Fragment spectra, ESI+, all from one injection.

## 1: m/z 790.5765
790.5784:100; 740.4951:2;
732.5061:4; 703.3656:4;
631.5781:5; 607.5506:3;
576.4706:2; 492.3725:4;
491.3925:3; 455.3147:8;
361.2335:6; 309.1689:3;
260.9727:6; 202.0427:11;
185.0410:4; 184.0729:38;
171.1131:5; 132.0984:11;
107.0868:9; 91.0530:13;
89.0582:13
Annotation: ether phosphatidylcholine; PC O-38:7; C46H80NO7P; [M+H]+. Only the total of carbons and double bonds is known. tR 10.6 min.
Peak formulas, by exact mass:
91.0530 C7H7+
184.0729 C5H15NO4P+
455.3147 C29H43O4+
576.4706 C32H67NO5P+
631.5781 C45H75O+ loss of CH6NO6P
732.5061 C43H73O7P+•
790.5784 precursor

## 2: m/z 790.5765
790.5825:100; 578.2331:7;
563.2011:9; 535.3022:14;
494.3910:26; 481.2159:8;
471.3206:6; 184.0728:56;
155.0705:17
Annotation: [M+H]+ of PC O-38:7, C46H80NO7P (rule-based lipid annotation). tR 10.3 min.
Peak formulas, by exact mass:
155.0705 C8H11O3+
184.0728 C5H15NO4P+
471.3206 C26H48O5P+
535.3022 C29H46NO6P+•

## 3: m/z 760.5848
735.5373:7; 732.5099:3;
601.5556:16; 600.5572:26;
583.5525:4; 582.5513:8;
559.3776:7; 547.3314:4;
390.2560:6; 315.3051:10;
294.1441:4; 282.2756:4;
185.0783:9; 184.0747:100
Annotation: Ion C42H83NO8P+, likely [M+H]+ of C42H82NO8P; structure open. Estimated probability 0.97. tR 10.2 min.
Peak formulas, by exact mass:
184.0747 C12H10NO+
315.3051 C23H39+
600.5572 C36H74NO5+ loss of C6H9O3P
601.5556 C40H73O3+ loss of C2H10NO5P

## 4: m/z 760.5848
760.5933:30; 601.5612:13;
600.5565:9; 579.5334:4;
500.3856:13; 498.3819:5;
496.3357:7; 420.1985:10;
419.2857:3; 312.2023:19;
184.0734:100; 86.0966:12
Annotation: Lipid: PC 34:1 (C42H82NO8P, [M+H]+). tR 10.2 min.
Peak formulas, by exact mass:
86.0966 C5H12N+
184.0734 C5H15NO4P+
496.3357 C24H51NO7P+
500.3856 C28H55NO4P+
579.5334 C37H71O4+ loss of C5H12NO4P
600.5565 C36H74NO5+ loss of C6H9O3P

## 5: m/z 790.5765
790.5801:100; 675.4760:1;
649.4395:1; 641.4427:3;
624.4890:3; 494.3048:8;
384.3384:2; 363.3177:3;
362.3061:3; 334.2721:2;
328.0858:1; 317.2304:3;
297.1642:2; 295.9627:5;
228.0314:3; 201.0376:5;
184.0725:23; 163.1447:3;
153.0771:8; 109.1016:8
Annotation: [M+H]+ of PC O-38:7, C46H80NO7P (rule-based lipid annotation). tR 10.5 min.
Peak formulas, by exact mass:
109.1016 C8H13+
153.0771 C8H11NO2+•
184.0725 C5H15NO4P+
297.1642 C23H21+
334.2721 C21H36NO2+
362.3061 C23H40NO2+
790.5801 precursor

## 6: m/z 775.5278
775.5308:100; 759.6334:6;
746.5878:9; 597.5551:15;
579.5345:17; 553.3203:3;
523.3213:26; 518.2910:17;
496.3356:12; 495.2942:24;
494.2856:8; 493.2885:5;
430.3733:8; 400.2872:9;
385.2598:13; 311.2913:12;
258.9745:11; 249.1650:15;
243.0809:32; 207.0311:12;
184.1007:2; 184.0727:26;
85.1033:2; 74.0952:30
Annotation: Unassigned. tR 10.5 min.

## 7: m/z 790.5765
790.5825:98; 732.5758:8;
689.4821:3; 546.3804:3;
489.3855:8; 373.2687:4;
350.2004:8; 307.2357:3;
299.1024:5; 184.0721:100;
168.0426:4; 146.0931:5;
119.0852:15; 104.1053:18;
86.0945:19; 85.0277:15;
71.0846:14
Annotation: [M+H]+ of PC O-38:7, C46H80NO7P (rule-based lipid annotation). Sum composition; the individual chains are not resolved. tR 10.3 min.
Peak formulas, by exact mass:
71.0846 C5H11+
85.0277 C4H5O2+
119.0852 C9H11+
184.0721 C5H15NO4P+
299.1024 C14H20O5P+

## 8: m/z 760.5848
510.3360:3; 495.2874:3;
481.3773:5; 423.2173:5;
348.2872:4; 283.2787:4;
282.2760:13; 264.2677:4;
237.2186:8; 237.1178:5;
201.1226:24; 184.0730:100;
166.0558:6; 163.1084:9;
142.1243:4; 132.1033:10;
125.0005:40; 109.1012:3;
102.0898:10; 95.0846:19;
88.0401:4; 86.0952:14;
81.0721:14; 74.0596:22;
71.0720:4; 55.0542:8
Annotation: Lipid: PC 34:1 (C42H82NO8P, [M+H]+). tR 10.2 min.
Peak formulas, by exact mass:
55.0542 C4H7+
74.0596 C3H8NO+
86.0952 C5H12N+
95.0846 C7H11+
184.0730 C5H15NO4P+
481.3773 C29H54O3P+

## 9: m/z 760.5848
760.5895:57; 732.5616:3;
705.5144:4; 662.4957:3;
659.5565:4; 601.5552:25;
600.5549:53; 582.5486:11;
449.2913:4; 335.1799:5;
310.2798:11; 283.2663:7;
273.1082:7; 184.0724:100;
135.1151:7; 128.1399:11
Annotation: PC 34:1, C42H82NO8P, [M+H]+; phosphatidylcholine by its class-specific fragments. Sum composition; the individual chains are not resolved. tR 10.2 min.
Peak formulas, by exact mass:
184.0724 C5H15NO4P+
273.1082 C9H22O7P+
600.5549 C36H74NO5+ loss of C6H9O3P
601.5552 C40H73O3+ loss of C2H10NO5P
659.5565 C42H75O5+ loss of H8NO3P
760.5895 precursor

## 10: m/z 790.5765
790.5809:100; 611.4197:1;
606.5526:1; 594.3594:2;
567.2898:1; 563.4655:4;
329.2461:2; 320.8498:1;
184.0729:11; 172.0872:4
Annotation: Lipid: PC O-38:7 (C46H80NO7P, [M+H]+). Only the total of carbons and double bonds is known. tR 10.4 min.
Peak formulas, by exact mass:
184.0729 C5H15NO4P+
329.2461 C22H33O2+
790.5809 precursor

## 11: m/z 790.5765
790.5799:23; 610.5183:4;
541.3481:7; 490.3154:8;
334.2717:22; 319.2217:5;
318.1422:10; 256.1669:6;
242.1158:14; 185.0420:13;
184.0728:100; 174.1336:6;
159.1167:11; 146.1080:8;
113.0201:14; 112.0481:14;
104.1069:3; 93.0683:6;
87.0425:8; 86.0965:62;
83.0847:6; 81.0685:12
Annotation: ether phosphatidylcholine; PC O-38:7; C46H80NO7P; [M+H]+. Only the total of carbons and double bonds is known. tR 10.3 min.
Peak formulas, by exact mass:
83.0847 C6H11+
86.0965 C5H12N+
159.1167 C12H15+
184.0728 C5H15NO4P+
256.1669 C10H27NO4P+
334.2717 C21H36NO2+
790.5799 precursor

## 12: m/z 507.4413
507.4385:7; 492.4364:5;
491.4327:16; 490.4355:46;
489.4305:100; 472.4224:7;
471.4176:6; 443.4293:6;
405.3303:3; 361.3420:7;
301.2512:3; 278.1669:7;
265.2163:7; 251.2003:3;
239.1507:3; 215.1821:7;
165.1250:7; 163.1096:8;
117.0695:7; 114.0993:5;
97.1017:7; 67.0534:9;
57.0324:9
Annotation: Composition C32H59O4+; not identified further. Estimated probability 0.95. tR 10.6 min.
Peak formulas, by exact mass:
57.0324 C3H5O+
67.0534 C5H7+
97.1017 C7H13+
117.0695 C9H9+
265.2163 C17H29O2+
471.4176 C32H55O2+ loss of 2 H2O
489.4305 C32H57O3+ loss of H2O
507.4385 precursor

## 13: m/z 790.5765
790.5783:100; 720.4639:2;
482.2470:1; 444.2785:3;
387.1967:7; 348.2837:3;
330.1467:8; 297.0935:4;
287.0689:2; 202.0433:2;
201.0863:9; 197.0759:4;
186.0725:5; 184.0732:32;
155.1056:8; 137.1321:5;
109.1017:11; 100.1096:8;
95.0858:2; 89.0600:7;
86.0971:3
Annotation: Lipid: PC O-38:7 (C46H80NO7P, [M+H]+). Sum composition; the individual chains are not resolved. tR 10.4 min.
Peak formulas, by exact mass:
86.0971 C5H12N+
95.0858 C7H11+
109.1017 C8H13+
137.1321 C10H17+
155.1056 C9H15O2+
184.0732 C5H15NO4P+
287.0689 C19H11O3+
790.5783 precursor

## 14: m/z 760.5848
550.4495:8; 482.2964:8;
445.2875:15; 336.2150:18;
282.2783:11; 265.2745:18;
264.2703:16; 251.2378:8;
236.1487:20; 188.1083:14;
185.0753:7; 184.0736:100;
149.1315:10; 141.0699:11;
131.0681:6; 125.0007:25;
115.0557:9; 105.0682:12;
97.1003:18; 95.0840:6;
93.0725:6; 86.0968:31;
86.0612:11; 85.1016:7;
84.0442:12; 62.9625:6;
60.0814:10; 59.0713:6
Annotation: PC 34:1, C42H82NO8P, [M+H]+; phosphatidylcholine by its class-specific fragments. tR 10.1 min.
Peak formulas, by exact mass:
60.0814 C3H10N+
84.0442 C4H6NO+
85.1016 C6H13+
86.0968 C5H12N+
97.1003 C7H13+
141.0699 C11H9+
149.1315 C11H17+
184.0736 C5H15NO4P+
236.1487 C10H22NO5+
282.2783 C18H36NO+
336.2150 C19H30NO4+

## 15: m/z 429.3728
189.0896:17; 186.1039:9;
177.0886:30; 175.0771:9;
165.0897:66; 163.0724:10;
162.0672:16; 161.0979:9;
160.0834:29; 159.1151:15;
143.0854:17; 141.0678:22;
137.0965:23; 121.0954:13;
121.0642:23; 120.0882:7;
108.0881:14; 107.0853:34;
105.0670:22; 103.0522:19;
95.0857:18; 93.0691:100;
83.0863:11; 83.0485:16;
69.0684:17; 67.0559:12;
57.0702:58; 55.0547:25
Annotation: Composition C29H49O2+; not identified further. Estimated probability 0.97. tR 10.1 min.
Peak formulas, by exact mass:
55.0547 C4H7+
57.0702 C4H9+
83.0485 C5H7O+
93.0691 C7H9+
95.0857 C7H11+
107.0853 C8H11+
121.0642 C8H9O+
137.0965 C9H13O+
143.0854 C11H11+
162.0672 C10H10O2+•
165.0897 C10H13O2+
189.0896 C12H13O2+

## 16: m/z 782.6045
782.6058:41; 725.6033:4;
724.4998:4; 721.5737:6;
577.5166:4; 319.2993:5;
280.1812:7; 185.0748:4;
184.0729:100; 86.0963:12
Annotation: Best ion formula, uncertain: C45H85NO7P+. Estimated probability 0.85. tR 10.2 min.
Peak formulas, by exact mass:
86.0963 C5H12N+
184.0729 C5H15NO4P+
319.2993 C22H39O+
782.6058 precursor

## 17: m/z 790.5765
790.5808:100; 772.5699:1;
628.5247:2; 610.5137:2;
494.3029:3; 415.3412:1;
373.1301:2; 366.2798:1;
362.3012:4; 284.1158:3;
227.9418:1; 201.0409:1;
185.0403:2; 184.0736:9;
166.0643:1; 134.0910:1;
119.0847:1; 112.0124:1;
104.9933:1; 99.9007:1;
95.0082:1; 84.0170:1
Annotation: Level 3: PC O-38:7 | C46H80NO7P | [M+H]+. Only the total of carbons and double bonds is known. tR 10.5 min.
Peak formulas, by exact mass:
119.0847 C9H11+
166.0643 C12H8N+
184.0736 C5H15NO4P+
201.0409 C11H7NO3+•
284.1158 C14H21O4P+•
366.2798 C25H36NO+
494.3029 C27H45NO5P+
790.5808 precursor

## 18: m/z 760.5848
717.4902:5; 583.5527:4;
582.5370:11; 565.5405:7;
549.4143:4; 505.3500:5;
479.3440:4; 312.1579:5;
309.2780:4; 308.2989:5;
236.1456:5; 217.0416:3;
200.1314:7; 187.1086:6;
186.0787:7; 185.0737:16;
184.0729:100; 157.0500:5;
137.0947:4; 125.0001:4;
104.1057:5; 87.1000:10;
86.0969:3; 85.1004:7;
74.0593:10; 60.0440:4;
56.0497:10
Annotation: PC 34:1, C42H82NO8P, [M+H]+; phosphatidylcholine by its class-specific fragments. Only the total of carbons and double bonds is known. tR 10.2 min.
Peak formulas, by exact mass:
56.0497 C3H6N+
60.0440 C2H6NO+
74.0593 C3H8NO+
85.1004 C6H13+
157.0500 C7H9O4+
184.0729 C5H15NO4P+

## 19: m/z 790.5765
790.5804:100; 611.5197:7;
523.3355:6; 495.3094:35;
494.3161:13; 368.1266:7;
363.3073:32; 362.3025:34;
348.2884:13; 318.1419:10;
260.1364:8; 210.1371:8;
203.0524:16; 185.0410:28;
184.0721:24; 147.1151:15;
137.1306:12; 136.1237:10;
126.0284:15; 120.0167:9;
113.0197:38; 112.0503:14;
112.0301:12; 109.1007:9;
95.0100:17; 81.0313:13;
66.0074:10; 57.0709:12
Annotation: ether phosphatidylcholine; PC O-38:7; C46H80NO7P; [M+H]+. tR 10.5 min.
Peak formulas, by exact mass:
109.1007 C8H13+
184.0721 C5H15NO4P+
348.2884 C22H38NO2+
362.3025 C23H40NO2+
494.3161 C28H47O5P+•
495.3094 C27H46NO5P+•
790.5804 precursor

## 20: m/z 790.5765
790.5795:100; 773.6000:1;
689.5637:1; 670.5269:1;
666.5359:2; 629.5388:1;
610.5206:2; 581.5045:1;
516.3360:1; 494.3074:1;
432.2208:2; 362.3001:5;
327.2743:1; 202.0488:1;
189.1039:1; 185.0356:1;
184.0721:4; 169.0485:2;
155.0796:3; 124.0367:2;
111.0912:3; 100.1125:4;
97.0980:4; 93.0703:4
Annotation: Lipid: PC O-38:7 (C46H80NO7P, [M+H]+). tR 10.5 min.
Peak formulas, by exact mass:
93.0703 C7H9+
100.1125 C6H14N+
169.0485 C8H9O4+
184.0721 C5H15NO4P+
185.0356 C8H10O3P+
202.0488 C11H8NO3+
516.3360 C31H49O4P+•
689.5637 C43H78O4P+ loss of C3H3NO3
790.5795 precursor

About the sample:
Species: Tunicata
Acquired on: 6545 Q-TOF LC/MS
Preparation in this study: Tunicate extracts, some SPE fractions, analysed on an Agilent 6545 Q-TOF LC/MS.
Material: tunicate
Method: Agilent 6545 Q-TOF LC/MS
Study: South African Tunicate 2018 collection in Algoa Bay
